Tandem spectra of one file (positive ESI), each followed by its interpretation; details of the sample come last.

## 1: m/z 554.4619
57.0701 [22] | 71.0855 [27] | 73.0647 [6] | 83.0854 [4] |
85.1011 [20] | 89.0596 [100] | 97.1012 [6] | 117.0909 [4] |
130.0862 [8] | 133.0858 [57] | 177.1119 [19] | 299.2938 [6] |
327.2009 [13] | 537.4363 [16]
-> Ion formula C29H64NO8+; adduct and structure open. Class: Organooxygen compounds. Confidence 1.00. Eluted at 515 s.

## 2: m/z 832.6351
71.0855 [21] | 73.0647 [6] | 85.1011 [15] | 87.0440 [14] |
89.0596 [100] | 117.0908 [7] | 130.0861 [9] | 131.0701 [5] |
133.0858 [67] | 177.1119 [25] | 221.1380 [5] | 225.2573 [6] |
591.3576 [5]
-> Likely formula C42H86O14 ([M+NH4]+, ion C42H90NO14+). Class: Organooxygen compounds. Confidence 0.94. Eluted at 512 s.
Candidates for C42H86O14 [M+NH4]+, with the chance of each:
- CCCCCCCCCCCCCCCCOCCOCCOCCOCCOCCOCCOCCOCCOCCOCCOCCOCCOCCO (0.30)
- other (0.70)

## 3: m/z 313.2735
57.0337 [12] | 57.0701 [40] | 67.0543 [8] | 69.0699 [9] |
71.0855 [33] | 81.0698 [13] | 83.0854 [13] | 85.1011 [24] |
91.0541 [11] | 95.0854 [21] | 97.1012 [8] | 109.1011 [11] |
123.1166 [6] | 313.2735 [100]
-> Ion formula C19H37O3+; adduct and structure open. Class: Glycerolipids. Confidence 1.00. Eluted at 512 s.

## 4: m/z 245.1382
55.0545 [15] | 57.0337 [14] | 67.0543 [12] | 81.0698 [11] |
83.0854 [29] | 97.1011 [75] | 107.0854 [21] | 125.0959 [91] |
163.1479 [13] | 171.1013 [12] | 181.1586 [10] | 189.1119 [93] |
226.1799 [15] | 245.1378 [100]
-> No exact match. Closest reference: Diethyl 2-methyl-3-oxosuccinate, CCOC(=O)C(=O)C(C)C(=O)OCC ([M+H]+ 203.0914), shifted by +42.0470 (+C3H6). (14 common, 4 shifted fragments) Likely C12H20O5, observed as [M+H]+. The formula is firmer than the structure. Eluted at 513 s.

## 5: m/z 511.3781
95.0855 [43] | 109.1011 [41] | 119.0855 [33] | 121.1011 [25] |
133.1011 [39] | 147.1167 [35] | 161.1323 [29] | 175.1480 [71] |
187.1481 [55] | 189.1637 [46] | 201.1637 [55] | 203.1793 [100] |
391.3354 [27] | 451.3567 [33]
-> Ion formula C33H51O4+; adduct and structure open. Class: Prenol lipids. Confidence 1.00. Eluted at 530 s.

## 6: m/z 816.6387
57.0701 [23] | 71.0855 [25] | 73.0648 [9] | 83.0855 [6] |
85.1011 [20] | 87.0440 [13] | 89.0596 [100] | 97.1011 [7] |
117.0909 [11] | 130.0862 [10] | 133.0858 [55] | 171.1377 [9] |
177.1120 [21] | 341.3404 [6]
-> Likely formula C42H86O13 ([M+NH4]+, ion C42H90NO13+). Class: Organooxygen compounds. Confidence 0.96. Eluted at 556 s.
Candidates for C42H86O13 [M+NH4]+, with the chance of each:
- CCCCCCCCCCCCCCCCCCOCCOCCOCCOCCOCCOCCOCCOCCOCCOCCOCCOCCO (0.49)
- other (0.51)

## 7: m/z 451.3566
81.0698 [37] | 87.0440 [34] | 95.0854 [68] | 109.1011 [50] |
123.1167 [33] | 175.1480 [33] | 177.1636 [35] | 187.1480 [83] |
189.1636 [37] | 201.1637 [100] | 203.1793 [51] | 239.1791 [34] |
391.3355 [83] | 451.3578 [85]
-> Ion formula C31H47O2+; adduct and structure open. Class: Prenol lipids. Confidence 1.00. Eluted at 529 s.

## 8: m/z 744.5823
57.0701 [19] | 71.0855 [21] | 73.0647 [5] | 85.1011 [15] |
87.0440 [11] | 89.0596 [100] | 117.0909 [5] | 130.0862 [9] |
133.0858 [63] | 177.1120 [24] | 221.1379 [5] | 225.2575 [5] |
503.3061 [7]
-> Likely formula C38H78O12 ([M+NH4]+, ion C38H82NO12+). Class: Organooxygen compounds. Confidence 0.99. Eluted at 516 s.
Candidates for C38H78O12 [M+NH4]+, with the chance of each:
- CCCCCCCCCCCCCCCCOCCOCCOCCOCCOCCOCCOCCOCCOCCOCCOCCO (0.44)
- other (0.56)

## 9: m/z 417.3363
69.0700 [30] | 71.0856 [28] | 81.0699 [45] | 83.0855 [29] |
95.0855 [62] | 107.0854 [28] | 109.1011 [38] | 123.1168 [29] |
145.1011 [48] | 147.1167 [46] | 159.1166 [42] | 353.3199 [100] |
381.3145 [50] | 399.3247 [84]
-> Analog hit: 7alpha-Hydroxycholesterol | CC(C)CCCC(C)C1CCC2C3C(O)C=C4CC(O)CCC4(C)C3CCC12C | [M+H-H2O]+ | delta +31.9898 | +O2. (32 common, 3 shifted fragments) Ion formula C27H45O3+. Probably two more oxygens; the site is not known. The link is tentative. Eluted at 524 s.

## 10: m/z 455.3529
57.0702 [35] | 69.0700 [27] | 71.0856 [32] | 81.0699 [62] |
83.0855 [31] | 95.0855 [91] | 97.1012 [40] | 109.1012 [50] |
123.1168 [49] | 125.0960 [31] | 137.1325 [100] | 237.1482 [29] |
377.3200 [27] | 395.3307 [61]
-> Likely formula C30H46O3 ([M+H]+, ion C30H47O3+). Confidence 0.80. Eluted at 524 s.

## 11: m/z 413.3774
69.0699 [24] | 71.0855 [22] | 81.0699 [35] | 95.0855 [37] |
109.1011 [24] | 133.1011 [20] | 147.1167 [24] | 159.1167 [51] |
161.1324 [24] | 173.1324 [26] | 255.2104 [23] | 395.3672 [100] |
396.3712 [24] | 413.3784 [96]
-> Ion formula C29H49O+; adduct and structure open. Class: Steroids and steroid derivatives. Confidence 1.00. Eluted at 522 s.

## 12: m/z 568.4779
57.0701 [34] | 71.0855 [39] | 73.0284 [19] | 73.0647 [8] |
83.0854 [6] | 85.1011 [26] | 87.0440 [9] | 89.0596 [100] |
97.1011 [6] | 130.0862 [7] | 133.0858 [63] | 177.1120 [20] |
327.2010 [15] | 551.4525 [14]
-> Ion formula C30H66NO8+; adduct and structure open. Class: Organooxygen compounds. Confidence 1.00. Eluted at 514 s.

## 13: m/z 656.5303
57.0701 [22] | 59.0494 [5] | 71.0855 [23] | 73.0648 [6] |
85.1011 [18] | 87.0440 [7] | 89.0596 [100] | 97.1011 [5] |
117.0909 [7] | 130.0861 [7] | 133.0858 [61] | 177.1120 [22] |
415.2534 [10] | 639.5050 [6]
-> Ion formula C34H74NO10+; adduct and structure open. Class: Organooxygen compounds. Confidence 1.00. Eluted at 520 s.

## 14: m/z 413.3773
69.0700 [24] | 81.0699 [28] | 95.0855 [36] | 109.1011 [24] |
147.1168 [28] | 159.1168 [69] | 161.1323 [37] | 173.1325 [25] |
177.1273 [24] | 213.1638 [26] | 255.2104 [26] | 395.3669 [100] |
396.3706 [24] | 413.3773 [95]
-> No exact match. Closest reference: 7alpha-Hydroxycholesterol, CC(C)CCCC(C)C1CCC2C3C(O)C=C4CC(O)CCC4(C)C3CCC12C ([M+H-H2O]+ 385.3465), shifted by +28.0313 (+C2H4). (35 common, 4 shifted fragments) Ion formula C29H49O+. Eluted at 558 s.

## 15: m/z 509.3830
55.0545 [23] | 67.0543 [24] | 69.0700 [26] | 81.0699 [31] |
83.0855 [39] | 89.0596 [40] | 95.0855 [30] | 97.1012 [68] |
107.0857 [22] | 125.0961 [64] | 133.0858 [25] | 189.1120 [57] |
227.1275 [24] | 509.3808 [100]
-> Tentative composition C30H53O6+. Confidence 0.59. Eluted at 523 s.

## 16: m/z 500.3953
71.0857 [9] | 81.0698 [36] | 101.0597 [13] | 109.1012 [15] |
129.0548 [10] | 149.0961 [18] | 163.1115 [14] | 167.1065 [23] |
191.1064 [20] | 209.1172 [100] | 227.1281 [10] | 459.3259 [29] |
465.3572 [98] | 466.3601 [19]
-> Likely formula C28H50O6 ([M+NH4]+, ion C28H54NO6+). Confidence 0.91. Eluted at 538 s.

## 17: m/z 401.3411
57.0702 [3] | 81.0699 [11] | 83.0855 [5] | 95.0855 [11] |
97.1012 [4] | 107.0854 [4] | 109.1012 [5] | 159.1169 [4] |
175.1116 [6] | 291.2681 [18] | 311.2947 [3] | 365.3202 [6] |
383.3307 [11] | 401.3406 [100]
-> Ion formula C27H45O2+; adduct and structure open. Class: Steroids and steroid derivatives. Confidence 1.00. Eluted at 537 s.

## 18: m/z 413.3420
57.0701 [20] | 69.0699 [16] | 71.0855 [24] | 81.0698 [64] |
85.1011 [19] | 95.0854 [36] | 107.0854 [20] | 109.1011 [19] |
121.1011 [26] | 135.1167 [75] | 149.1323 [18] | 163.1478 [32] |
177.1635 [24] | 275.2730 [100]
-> Ion formula C28H45O2+; adduct and structure open. Confidence 0.96. Eluted at 529 s.

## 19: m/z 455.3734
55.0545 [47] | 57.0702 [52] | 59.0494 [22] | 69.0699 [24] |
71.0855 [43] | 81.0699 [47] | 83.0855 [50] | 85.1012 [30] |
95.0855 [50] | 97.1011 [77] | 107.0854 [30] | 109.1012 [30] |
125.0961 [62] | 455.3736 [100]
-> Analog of MG 24:1; mass difference +13.9793, +O -H2. (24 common, 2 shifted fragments) Formula C27H50O5, [M+H]+. The scaffold is a hypothesis. Eluted at 521 s.

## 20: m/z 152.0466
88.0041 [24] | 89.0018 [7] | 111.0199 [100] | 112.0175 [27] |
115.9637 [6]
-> Not annotated. Eluted at 554 s.

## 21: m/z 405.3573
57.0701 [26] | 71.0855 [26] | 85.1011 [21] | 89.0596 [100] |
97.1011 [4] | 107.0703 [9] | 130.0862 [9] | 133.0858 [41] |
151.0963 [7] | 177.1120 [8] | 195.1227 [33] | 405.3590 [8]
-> Likely formula C23H48O5 ([M+H]+, ion C23H49O5+). Class: Organooxygen compounds. Confidence 0.99. Eluted at 516 s.
Candidates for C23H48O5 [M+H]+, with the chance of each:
- 2-[2-[2-(2-pentadecoxyethoxy)ethoxy]ethoxy]ethanol, CCCCCCCCCCCCCCCOCCOCCOCCOCCO (0.30)
- CC(C)CCCC(C)CCCC(C)CCOCCOCCOCCOCCO (0.04)
- other (0.66)

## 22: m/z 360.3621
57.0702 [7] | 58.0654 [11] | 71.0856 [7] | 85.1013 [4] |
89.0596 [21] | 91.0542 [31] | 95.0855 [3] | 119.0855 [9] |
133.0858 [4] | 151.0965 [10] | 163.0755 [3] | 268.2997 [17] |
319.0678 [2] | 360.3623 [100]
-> Ion formula C25H46N+; adduct and structure open. Class: Benzene and substituted derivatives. Confidence 1.00. Eluted at 519 s.

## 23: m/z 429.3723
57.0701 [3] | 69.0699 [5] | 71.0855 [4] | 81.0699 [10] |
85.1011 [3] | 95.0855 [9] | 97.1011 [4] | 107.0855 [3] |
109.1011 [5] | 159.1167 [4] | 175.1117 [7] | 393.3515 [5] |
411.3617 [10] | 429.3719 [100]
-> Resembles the [M+H-H2O]+ spectrum of cholestan-6-oxo-3,5-diol (LMST01010126) (CC(C)CCCC(C)C1CCC2C3CC(=O)C4(O)CC(O)CCC4(C)C3CCC12C, m/z 401.3414); the precursor differs by +C2H4. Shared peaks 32, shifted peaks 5. That gives C29H49O2+. Treat the relationship as a lead only. Eluted at 565 s.

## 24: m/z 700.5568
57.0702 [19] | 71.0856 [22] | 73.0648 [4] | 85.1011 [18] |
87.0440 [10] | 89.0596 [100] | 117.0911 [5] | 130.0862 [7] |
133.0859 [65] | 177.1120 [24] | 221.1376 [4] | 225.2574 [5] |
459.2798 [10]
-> Likely formula C36H74O11 ([M+NH4]+, ion C36H78NO11+). Class: Organooxygen compounds. Confidence 0.94. Eluted at 517 s.
Candidates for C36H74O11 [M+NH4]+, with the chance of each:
- CCCCCCCCCCCCCCCCOCCOCCOCCOCCOCCOCCOCCOCCOCCOCCO (0.50)
- other (0.50)

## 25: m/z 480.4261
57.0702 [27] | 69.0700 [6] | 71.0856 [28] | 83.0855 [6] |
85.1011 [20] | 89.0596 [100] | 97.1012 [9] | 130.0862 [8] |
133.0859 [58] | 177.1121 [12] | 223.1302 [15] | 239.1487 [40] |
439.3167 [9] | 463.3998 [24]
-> Likely formula C26H54O6 ([M+NH4]+, ion C26H58NO6+). Class: Organooxygen compounds. Confidence 0.97. Eluted at 526 s.
Candidates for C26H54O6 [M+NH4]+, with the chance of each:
- 2-[2-[2-[2-(2-hexadecoxyethoxy)ethoxy]ethoxy]ethoxy]ethanol, CCCCCCCCCCCCCCCCOCCOCCOCCOCCOCCO (0.48)
- other (0.52)

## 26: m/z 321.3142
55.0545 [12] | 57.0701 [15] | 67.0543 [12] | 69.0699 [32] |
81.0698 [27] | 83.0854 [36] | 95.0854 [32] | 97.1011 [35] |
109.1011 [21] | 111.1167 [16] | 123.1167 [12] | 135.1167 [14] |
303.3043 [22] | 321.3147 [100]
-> Ion formula C22H41O+; adduct and structure open. Class: Fatty Acyls. Confidence 1.00. Eluted at 554 s.

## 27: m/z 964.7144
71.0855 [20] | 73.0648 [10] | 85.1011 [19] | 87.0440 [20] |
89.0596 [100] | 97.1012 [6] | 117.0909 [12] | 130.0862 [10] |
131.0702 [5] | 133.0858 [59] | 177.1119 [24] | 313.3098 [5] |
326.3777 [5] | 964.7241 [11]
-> Likely formula C48H98O17 ([M+NH4]+, ion C48H102NO17+). Confidence 0.97. Eluted at 510 s.
Candidates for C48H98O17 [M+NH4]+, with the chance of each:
- CCCCCCCCCCCCCCCCOCCOCCOCCOCCOCCOCCOCCOCCOCCOCCOCCOCCOCCOCCOCCOCCO (0.30)
- other (0.70)

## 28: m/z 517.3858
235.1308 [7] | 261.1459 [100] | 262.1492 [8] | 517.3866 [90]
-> Likely formula C30H54O5 ([M+Na]+, ion C30H54NaO5+). Confidence 0.99. Eluted at 560 s.

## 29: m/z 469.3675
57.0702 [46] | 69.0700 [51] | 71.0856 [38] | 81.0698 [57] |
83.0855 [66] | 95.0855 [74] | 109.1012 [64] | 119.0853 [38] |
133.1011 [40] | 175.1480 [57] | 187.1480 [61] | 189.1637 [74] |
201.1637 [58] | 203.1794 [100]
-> Likely formula C31H48O3 ([M+H]+, ion C31H49O3+). Class: Prenol lipids. Confidence 0.91. Eluted at 531 s.
Candidates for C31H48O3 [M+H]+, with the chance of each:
- COC(=O)C12CCC(C)(C)CC1=C1CCC3C4(C)CCC(=O)C(C)(C)C4CCC3(C)C1(C)CC2 (0.30)
- Ursonic acid methyl ester, COC(=O)C12CCC(C)C(C)C1C1=CCC3C4(C)CCC(=O)C(C)(C)C4CCC3(C)C1(C)CC2 (0.15)
- methyl betulonate, C=C(C)C1CCC2(C(=O)OC)CCC3(C)C(CCC4C5(C)CCC(=O)C(C)(C)C5CCC43C)C12 (0.09)
- other (0.46)

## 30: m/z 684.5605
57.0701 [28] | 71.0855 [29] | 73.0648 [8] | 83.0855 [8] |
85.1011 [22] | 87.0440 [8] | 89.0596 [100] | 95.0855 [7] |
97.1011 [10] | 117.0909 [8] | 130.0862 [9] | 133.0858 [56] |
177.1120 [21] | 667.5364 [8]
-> Ion formula C36H78NO10+; adduct and structure open. Class: Organooxygen compounds. Confidence 0.99. Eluted at 560 s.

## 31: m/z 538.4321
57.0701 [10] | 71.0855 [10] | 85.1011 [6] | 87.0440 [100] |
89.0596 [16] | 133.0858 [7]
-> Likely formula C28H56O8 ([M+NH4]+, ion C28H60NO8+). Confidence 0.95. Eluted at 518 s.

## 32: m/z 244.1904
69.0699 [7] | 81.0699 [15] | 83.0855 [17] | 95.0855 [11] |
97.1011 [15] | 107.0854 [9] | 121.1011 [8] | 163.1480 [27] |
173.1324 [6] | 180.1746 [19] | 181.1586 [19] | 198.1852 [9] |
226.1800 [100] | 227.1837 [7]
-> Likely formula C13H25NO3 ([M+H]+, ion C13H26NO3+). Class: Fatty Acyls. Confidence 0.97. Eluted at 571 s.
Candidates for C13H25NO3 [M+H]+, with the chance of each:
- 13-amino-13-oxotridecanoic acid, NC(=O)CCCCCCCCCCCC(=O)O (in silico) (0.21)
- other (0.79)

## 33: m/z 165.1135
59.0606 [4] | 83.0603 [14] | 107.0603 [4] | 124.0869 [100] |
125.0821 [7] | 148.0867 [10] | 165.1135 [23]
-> Ion formula C8H13N4+; adduct and structure open. Confidence 1.00. Eluted at 563 s.

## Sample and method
Source given for the study: built environment
MS platform: Q Exactive
Run details: setting: teaching building; surface location: water_fountain; extract: 50% ethanol; method: C18 positive ESI Q Exactive Plus; material: metal surface swab
Title: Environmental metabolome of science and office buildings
Keywords: built environment
MassIVE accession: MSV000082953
